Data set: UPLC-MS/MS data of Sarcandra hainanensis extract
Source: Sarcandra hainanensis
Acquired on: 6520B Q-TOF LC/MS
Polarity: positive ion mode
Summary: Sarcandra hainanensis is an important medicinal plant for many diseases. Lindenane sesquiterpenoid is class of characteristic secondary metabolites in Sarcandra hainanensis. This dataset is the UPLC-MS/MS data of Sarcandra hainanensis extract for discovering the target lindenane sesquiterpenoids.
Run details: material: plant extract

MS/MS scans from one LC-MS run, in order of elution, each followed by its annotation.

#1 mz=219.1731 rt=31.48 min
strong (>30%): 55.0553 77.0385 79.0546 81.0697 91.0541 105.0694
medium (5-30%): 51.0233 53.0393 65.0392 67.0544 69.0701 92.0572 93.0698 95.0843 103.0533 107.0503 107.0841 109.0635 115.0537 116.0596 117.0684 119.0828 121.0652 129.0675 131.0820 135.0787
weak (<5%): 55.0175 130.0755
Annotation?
Composition C15H23O+; not identified further. Likely class: Prenol lipids. Confidence 1.00.
Annotated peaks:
- 51.0233 C4H3+
- 53.0393 C4H5+
- 55.0175 C3H3O+
- 55.0553 C4H7+
- 65.0392 C5H5+
- 67.0544 C5H7+
- 69.0701 C5H9+
- 77.0385 C6H5+
- 79.0546 C6H7+
- 81.0697 C6H9+
- 91.0541 C7H7+
- 93.0698 C7H9+
- 95.0843 C7H11+
- 103.0533 C8H7+
- 105.0694 C8H9+
- 107.0841 C8H11+
- 109.0635 C7H9O+
- 115.0537 C9H7+
- 117.0684 C9H9+
- 121.0652 C8H9O+
- 135.0787 C9H11O+

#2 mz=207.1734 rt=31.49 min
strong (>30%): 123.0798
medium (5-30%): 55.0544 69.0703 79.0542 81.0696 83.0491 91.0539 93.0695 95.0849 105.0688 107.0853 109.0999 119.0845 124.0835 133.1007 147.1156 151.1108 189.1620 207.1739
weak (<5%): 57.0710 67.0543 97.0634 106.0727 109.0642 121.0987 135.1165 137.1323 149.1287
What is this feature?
Composition C14H23O+; not identified further. Confidence 1.00.
Annotated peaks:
- 55.0544 C4H7+
- 67.0543 C5H7+
- 69.0703 C5H9+
- 79.0542 C6H7+
- 81.0696 C6H9+
- 83.0491 C5H7O+
- 91.0539 C7H7+
- 93.0695 C7H9+
- 95.0849 C7H11+
- 105.0688 C8H9+
- 107.0853 C8H11+
- 109.0642 C7H9O+
- 109.0999 C8H13+
- 119.0845 C9H11+
- 123.0798 C8H11O+
- 137.1323 C10H17+
- 147.1156 C11H15+
- 151.1108 C10H15O+
- 189.1620 C14H21+
- 207.1739 precursor

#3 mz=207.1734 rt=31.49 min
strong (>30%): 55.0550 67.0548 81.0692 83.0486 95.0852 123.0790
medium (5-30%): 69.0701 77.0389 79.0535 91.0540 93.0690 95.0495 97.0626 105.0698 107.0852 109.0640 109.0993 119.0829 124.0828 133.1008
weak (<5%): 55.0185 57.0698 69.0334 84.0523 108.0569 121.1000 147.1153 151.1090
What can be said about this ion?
Composition C14H23O+; not identified further. Confidence 1.00.
Annotated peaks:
- 55.0550 C4H7+
- 57.0698 C4H9+
- 67.0548 C5H7+
- 69.0334 C4H5O+
- 69.0701 C5H9+
- 77.0389 C6H5+
- 79.0535 C6H7+
- 81.0692 C6H9+
- 83.0486 C5H7O+
- 91.0540 C7H7+
- 93.0690 C7H9+
- 95.0495 C6H7O+
- 95.0852 C7H11+
- 105.0698 C8H9+
- 107.0852 C8H11+
- 109.0640 C7H9O+
- 109.0993 C8H13+
- 123.0790 C8H11O+
- 147.1153 C11H15+
